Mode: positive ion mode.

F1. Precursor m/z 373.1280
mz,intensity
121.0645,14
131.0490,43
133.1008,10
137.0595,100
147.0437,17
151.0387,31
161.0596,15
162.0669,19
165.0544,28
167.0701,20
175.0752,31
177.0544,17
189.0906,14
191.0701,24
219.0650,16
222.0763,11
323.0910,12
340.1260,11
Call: Best ion formula, uncertain: C20H21O7+. Eluted at 596 s.
Assigned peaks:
- 323.0910 = C19H15O5+ (CH6O2 lost)
- 219.0650 = C12H11O4+
- 191.0701 = C11H11O3+
- 189.0906 = C12H13O2+
- 177.0544 = C10H9O3+
- 175.0752 = C11H11O2+
- 167.0701 = C9H11O3+
- 165.0544 = C9H9O3+
- 162.0669 = C10H10O2+•
- 161.0596 = C10H9O2+
- 151.0387 = C8H7O3+
- 147.0437 = C9H7O2+
- 137.0595 = C8H9O2+
- 133.1008 = C10H13+
- 131.0490 = C9H7O+
- 121.0645 = C8H9O+

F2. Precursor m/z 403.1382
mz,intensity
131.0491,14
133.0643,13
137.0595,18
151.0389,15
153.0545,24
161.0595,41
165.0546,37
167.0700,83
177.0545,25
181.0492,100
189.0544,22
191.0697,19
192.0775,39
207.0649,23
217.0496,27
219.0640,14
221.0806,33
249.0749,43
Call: The ion is C21H23O8+. Eluted at 595 s.
Assigned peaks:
- 249.0749 = C13H13O5+
- 221.0806 = C12H13O4+
- 219.0640 = C12H11O4+
- 217.0496 = C12H9O4+
- 207.0649 = C11H11O4+
- 192.0775 = C11H12O3+•
- 191.0697 = C11H11O3+
- 189.0544 = C11H9O3+
- 181.0492 = C9H9O4+
- 177.0545 = C10H9O3+
- 167.0700 = C9H11O3+
- 165.0546 = C9H9O3+
- 161.0595 = C10H9O2+
- 153.0545 = C8H9O3+
- 151.0389 = C8H7O3+
- 137.0595 = C8H9O2+
- 133.0643 = C9H9O+
- 131.0491 = C9H7O+

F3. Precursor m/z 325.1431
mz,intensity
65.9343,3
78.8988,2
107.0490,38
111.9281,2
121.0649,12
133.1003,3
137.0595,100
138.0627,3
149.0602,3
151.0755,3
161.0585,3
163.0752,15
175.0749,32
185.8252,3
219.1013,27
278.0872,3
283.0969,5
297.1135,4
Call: The ion is C20H21O4+. Eluted at 599 s.
Assigned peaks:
- 283.0969 = C17H15O4+ (C3H6 lost)
- 219.1013 = C13H15O3+
- 175.0749 = C11H11O2+
- 163.0752 = C10H11O2+
- 137.0595 = C8H9O2+
- 121.0649 = C8H9O+
- 107.0490 = C7H7O+

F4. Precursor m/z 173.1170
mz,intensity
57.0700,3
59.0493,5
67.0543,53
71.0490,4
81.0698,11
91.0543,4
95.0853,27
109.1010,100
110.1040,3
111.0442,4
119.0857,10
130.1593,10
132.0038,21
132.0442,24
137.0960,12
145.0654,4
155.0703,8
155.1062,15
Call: The ion is C9H17O3+. Eluted at 597 s.
Assigned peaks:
- 155.1062 = C9H15O2+ (H2O lost)
- 137.0960 = C9H13O+ (2 H2O lost)
- 119.0857 = C9H11+ (3 H2O lost)
- 111.0442 = C6H7O2+ (C3H10O lost)
- 109.1010 = C8H13+ (CH2O2 + H2O lost)
- 95.0853 = C7H11+ (C2H6O3 lost)
- 81.0698 = C6H9+ (C3H8O3 lost)
- 67.0543 = C5H7+
- 59.0493 = C3H7O+

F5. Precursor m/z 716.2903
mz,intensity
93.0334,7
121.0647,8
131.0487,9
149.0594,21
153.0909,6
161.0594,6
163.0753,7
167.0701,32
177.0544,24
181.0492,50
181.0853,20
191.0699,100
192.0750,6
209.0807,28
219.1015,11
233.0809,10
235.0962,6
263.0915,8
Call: Ion C36H46NO14+, likely [M+NH4]+ of C36H42O14; structure open. Class: Furanoid lignans. Eluted at 603 s.
Assigned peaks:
- 263.0915 = C14H15O5+
- 235.0962 = C13H15O4+
- 233.0809 = C13H13O4+
- 219.1015 = C13H15O3+
- 209.0807 = C11H13O4+
- 191.0699 = C11H11O3+
- 181.0853 = C10H13O3+
- 181.0492 = C9H9O4+
- 177.0544 = C10H9O3+
- 167.0701 = C9H11O3+
- 163.0753 = C10H11O2+
- 161.0594 = C10H9O2+
- 153.0909 = C9H13O2+
- 149.0594 = C9H9O2+
- 131.0487 = C9H7O+
- 121.0647 = C8H9O+
- 93.0334 = C6H5O+

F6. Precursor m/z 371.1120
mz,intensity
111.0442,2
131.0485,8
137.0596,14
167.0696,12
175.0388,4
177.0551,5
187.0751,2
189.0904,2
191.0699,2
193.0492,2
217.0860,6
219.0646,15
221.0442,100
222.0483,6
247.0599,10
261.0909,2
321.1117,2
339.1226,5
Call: Ion C20H19O7+, likely [M+H]+ of C20H18O7; structure open. Eluted at 601 s.
Assigned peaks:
- 247.0599 = C13H11O5+
- 221.0442 = C11H9O5+
- 219.0646 = C12H11O4+
- 217.0860 = C13H13O3+
- 177.0551 = C10H9O3+
- 175.0388 = C10H7O3+
- 167.0696 = C9H11O3+
- 137.0596 = C8H9O2+
- 131.0485 = C9H7O+

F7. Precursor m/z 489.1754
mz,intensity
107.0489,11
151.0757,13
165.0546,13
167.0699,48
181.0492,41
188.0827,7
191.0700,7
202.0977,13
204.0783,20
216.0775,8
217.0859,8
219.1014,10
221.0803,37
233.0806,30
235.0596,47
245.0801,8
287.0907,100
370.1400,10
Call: The ion is C25H29O10+. Eluted at 593 s.
Assigned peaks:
- 287.0907 = C16H15O5+
- 245.0801 = C14H13O4+
- 235.0596 = C12H11O5+
- 233.0806 = C13H13O4+
- 221.0803 = C12H13O4+
- 219.1014 = C13H15O3+
- 217.0859 = C13H13O3+
- 204.0783 = C12H12O3+•
- 202.0977 = C13H14O2+•
- 191.0700 = C11H11O3+
- 181.0492 = C9H9O4+
- 167.0699 = C9H11O3+
- 165.0546 = C9H9O3+
- 151.0757 = C9H11O2+
- 107.0489 = C7H7O+

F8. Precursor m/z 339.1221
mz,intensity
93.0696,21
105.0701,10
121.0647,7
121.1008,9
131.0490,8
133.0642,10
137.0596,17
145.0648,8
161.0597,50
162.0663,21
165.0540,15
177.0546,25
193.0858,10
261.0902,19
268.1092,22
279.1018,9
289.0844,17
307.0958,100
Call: The ion is C20H19O5+. Eluted at 599 s.
Assigned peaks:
- 307.0958 = C19H15O4+ (CH4O lost)
- 289.0844 = C19H13O3+ (CH6O2 lost)
- 279.1018 = C18H15O3+ (C2H4O2 lost)
- 268.1092 = C17H16O3+•
- 261.0902 = C18H13O2+ (C2H6O3 lost)
- 193.0858 = C11H13O3+
- 177.0546 = C10H9O3+
- 165.0540 = C9H9O3+
- 162.0663 = C10H10O2+•
- 161.0597 = C10H9O2+
- 145.0648 = C10H9O+
- 137.0596 = C8H9O2+
- 133.0642 = C9H9O+
- 131.0490 = C9H7O+
- 121.1008 = C9H13+
- 121.0647 = C8H9O+
- 105.0701 = C8H9+
- 93.0696 = C7H9+

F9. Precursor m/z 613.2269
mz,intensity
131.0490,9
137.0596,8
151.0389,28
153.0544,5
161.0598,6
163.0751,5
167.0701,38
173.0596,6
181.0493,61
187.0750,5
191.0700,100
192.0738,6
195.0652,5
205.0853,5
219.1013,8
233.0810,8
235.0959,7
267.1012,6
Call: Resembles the [M+H]+ spectrum of HDPP-syringaresinol (COc1cc(C(=O)C(CO)Oc2c(OC)cc(C3OCC4C(c5cc(OC)c(O)c(OC)c5)OCC34)cc2OC)cc(OC)c1O, m/z 643.2385); the precursor differs by -CH2O. So [M+H]+ of C32H36O12. Eluted at 594 s.
Assigned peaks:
- 267.1012 = C17H15O3+
- 235.0959 = C13H15O4+
- 233.0810 = C13H13O4+
- 219.1013 = C13H15O3+
- 205.0853 = C12H13O3+
- 195.0652 = C10H11O4+
- 191.0700 = C11H11O3+
- 187.0750 = C12H11O2+
- 181.0493 = C9H9O4+
- 173.0596 = C11H9O2+
- 167.0701 = C9H11O3+
- 163.0751 = C10H11O2+
- 161.0598 = C10H9O2+
- 153.0544 = C8H9O3+
- 151.0389 = C8H7O3+
- 137.0596 = C8H9O2+
- 131.0490 = C9H7O+

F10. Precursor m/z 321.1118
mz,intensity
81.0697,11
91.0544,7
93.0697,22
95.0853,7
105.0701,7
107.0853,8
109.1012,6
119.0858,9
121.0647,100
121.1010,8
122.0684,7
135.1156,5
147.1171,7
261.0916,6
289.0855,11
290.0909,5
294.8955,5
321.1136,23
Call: The ion is C20H17O4+. Eluted at 592 s.
Assigned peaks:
- 321.1136 = C20H17O4+ precursor
- 289.0855 = C19H13O3+ (CH4O lost)
- 261.0916 = C18H13O2+ (C2H4O2 lost)
- 121.0647 = C8H9O+
- 119.0858 = C9H11+
- 107.0853 = C8H11+
- 105.0701 = C8H9+
- 93.0697 = C7H9+
- 91.0544 = C7H7+
- 81.0697 = C6H9+

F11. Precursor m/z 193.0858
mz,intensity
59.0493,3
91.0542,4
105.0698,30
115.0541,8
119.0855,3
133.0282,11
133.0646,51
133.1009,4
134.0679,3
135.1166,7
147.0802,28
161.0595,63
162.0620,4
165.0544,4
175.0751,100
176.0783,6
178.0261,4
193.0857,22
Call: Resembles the [M+H-H2O]+ spectrum of Vanylglycol (COc1cc(C(O)CO)ccc1O, m/z 167.0703); the precursor differs by +C2H2. Ion formula C11H13O3+. Reads as C2H2 more (two carbons and a double bond). The link is tentative. Eluted at 593 s.
Assigned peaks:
- 193.0857 = C11H13O3+ precursor
- 175.0751 = C11H11O2+ (H2O lost)
- 161.0595 = C10H9O2+ (CH4O lost)
- 147.0802 = C10H11O+ (CH2O2 lost)
- 133.0646 = C9H9O+ (C2H4O2 lost)
- 105.0698 = C8H9+ (C3H4O3 lost)
- 91.0542 = C7H7+

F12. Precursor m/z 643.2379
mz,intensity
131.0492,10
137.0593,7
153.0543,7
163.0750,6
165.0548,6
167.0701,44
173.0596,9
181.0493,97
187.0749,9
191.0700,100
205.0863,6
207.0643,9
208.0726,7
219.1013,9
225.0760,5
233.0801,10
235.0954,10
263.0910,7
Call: HDPP-syringaresinol, C33H38O13, [M+H]+, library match (level 2). SMILES COc1cc(C(=O)C(CO)Oc2c(OC)cc(C3OCC4C(c5cc(OC)c(O)c(OC)c5)OCC34)cc2OC)cc(OC)c1O. Eluted at 599 s.
Assigned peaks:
- 263.0910 = C14H15O5+
- 235.0954 = C13H15O4+
- 233.0801 = C13H13O4+
- 225.0760 = C11H13O5+
- 219.1013 = C13H15O3+
- 207.0643 = C11H11O4+
- 205.0863 = C12H13O3+
- 191.0700 = C11H11O3+
- 187.0749 = C12H11O2+
- 181.0493 = C9H9O4+
- 173.0596 = C11H9O2+
- 167.0701 = C9H11O3+
- 165.0548 = C9H9O3+
- 163.0750 = C10H11O2+
- 153.0543 = C8H9O3+
- 137.0593 = C8H9O2+
- 131.0492 = C9H7O+

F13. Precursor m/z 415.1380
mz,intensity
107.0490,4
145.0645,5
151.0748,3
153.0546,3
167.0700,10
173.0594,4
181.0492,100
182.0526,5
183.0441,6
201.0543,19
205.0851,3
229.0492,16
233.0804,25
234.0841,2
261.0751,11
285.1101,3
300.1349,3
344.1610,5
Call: Ion C22H23O8+, likely [M+H]+ of C22H22O8; structure open. Eluted at 596 s.
Assigned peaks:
- 261.0751 = C14H13O5+
- 233.0804 = C13H13O4+
- 229.0492 = C13H9O4+
- 201.0543 = C12H9O3+
- 183.0441 = C12H7O2+
- 181.0492 = C9H9O4+
- 173.0594 = C11H9O2+
- 167.0700 = C9H11O3+
- 145.0645 = C10H9O+
- 107.0490 = C7H7O+

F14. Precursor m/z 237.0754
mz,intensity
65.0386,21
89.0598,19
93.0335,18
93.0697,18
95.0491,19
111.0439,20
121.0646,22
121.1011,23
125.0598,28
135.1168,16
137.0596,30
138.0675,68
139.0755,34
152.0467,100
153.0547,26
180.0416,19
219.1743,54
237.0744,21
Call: The ion is C12H13O5+. Eluted at 593 s.
Assigned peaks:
- 237.0744 = C12H13O5+ precursor
- 180.0416 = C9H8O4+•
- 153.0547 = C8H9O3+ (C4H4O2 lost)
- 152.0467 = C8H8O3+•
- 139.0755 = C8H11O2+ (C4H2O3 lost)
- 138.0675 = C8H10O2+•
- 137.0596 = C8H9O2+
- 125.0598 = C7H9O2+
- 121.1011 = C9H13+
- 121.0646 = C8H9O+
- 111.0439 = C6H7O2+
- 95.0491 = C6H7O+
- 93.0697 = C7H9+
- 93.0335 = C6H5O+
- 89.0598 = C4H9O2+
- 65.0386 = C5H5+

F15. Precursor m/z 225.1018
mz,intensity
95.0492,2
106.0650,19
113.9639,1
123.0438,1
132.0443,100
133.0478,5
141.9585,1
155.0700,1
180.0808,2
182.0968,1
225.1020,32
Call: The ion is C14H13N2O+. Eluted at 595 s.
Assigned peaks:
- 225.1020 = C14H13N2O+ precursor
- 132.0443 = C8H6NO+ (C6H7N lost)
- 106.0650 = C7H8N+

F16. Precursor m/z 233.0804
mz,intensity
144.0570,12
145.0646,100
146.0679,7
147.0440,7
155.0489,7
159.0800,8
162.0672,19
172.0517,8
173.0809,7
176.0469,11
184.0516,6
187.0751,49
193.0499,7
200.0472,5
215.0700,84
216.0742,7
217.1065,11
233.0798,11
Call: The ion is C13H13O4+. Co-elutes with F13, which gives this ion as a fragment: possibly formed in the source. Eluted at 597 s.
Assigned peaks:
- 233.0798 = C13H13O4+ precursor
- 215.0700 = C13H11O3+ (H2O lost)
- 193.0499 = C10H9O4+ (C3H4 lost)
- 187.0751 = C12H11O2+ (CH2O2 lost)
- 176.0469 = C10H8O3+•
- 162.0672 = C10H10O2+•
- 159.0800 = C11H11O+ (C2H2O3 lost)
- 155.0489 = C11H7O+ (C2H6O3 lost)
- 147.0440 = C9H7O2+ (C4H6O2 lost)
- 145.0646 = C10H9O+ (C3H4O3 lost)
- 144.0570 = C10H8O+•

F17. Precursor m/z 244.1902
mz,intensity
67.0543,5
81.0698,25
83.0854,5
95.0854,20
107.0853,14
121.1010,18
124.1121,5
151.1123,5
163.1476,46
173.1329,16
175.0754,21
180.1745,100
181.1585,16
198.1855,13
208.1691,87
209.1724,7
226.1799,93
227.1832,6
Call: Ion C13H26NO3+, likely [M+H]+ of C13H25NO3; structure open. Class: Fatty Acyls. Eluted at 600 s.
Assigned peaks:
- 226.1799 = C13H24NO2+ (H2O lost)
- 208.1691 = C13H22NO+ (2 H2O lost)
- 198.1855 = C12H24NO+ (CH2O2 lost)
- 181.1585 = C12H21O+ (CH5NO2 lost)
- 180.1745 = C12H22N+ (CH2O2 + H2O lost)
- 173.1329 = C13H17+ (H9NO3 lost)
- 163.1476 = C12H19+ (CH7NO3 lost)
- 151.1123 = C10H15O+ (C3H11NO2 lost)
- 124.1121 = C8H14N+
- 121.1010 = C9H13+
- 107.0853 = C8H11+
- 95.0854 = C7H11+
- 83.0854 = C6H11+
- 81.0698 = C6H9+
- 67.0543 = C5H7+
Structure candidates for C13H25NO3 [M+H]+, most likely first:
- 13-amino-13-oxotridecanoic acid, NC(=O)CCCCCCCCCCCC(=O)O (in silico): 0.21
- other: 0.79

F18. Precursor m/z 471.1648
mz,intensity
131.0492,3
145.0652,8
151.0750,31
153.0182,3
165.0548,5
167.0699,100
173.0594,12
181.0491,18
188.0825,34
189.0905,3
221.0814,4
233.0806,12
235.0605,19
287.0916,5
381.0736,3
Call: Best ion formula, uncertain: C25H27O9+. Eluted at 592 s.
Assigned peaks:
- 287.0916 = C16H15O5+
- 235.0605 = C12H11O5+
- 233.0806 = C13H13O4+
- 221.0814 = C12H13O4+
- 188.0825 = C12H12O2+•
- 181.0491 = C9H9O4+
- 173.0594 = C11H9O2+
- 167.0699 = C9H11O3+
- 165.0548 = C9H9O3+
- 151.0750 = C9H11O2+
- 145.0652 = C10H9O+

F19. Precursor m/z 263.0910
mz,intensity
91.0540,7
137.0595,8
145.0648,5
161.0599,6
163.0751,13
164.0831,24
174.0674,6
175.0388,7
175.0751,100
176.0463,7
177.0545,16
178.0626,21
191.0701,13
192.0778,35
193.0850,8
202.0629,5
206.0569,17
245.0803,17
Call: Ion C14H15O5+, likely [M+H]+ of C14H14O5; structure open. Eluted at 600 s.
Assigned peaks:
- 245.0803 = C14H13O4+ (H2O lost)
- 206.0569 = C11H10O4+•
- 193.0850 = C11H13O3+ (C3H2O2 lost)
- 192.0778 = C11H12O3+•
- 191.0701 = C11H11O3+ (C3H4O2 lost)
- 178.0626 = C10H10O3+•
- 177.0545 = C10H9O3+ (C4H6O2 lost)
- 175.0751 = C11H11O2+ (C3H4O3 lost)
- 175.0388 = C10H7O3+ (C4H8O2 lost)
- 164.0831 = C10H12O2+•
- 163.0751 = C10H11O2+
- 161.0599 = C10H9O2+
- 145.0648 = C10H9O+
- 137.0595 = C8H9O2+
- 91.0540 = C7H7+

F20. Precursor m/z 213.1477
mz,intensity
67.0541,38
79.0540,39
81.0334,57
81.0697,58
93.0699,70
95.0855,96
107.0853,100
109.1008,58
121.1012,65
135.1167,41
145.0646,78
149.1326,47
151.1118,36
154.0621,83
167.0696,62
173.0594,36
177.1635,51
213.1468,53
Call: The ion is C12H21O3+. Eluted at 591 s.
Assigned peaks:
- 213.1468 = C12H21O3+ precursor
- 151.1118 = C10H15O+ (C2H6O2 lost)
- 149.1326 = C11H17+ (CH2O2 + H2O lost)
- 135.1167 = C10H15+ (C2H6O3 lost)
- 121.1012 = C9H13+ (C3H8O3 lost)
- 109.1008 = C8H13+
- 107.0853 = C8H11+
- 95.0855 = C7H11+
- 93.0699 = C7H9+
- 81.0697 = C6H9+
- 81.0334 = C5H5O+
- 79.0540 = C6H7+
- 67.0541 = C5H7+

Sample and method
Listed for the study as a whole: Bacteria, Fungi
Instrument: Q Exactive Plus
Sample metadata: material: wood shavings extract; method: reverse phase LC-MS/MS, Q Exactive Plus; extract: 50% methanol soak
Dataset: Chemical composition of material extractives influences microbial growth and dynamics on wetted wood materials
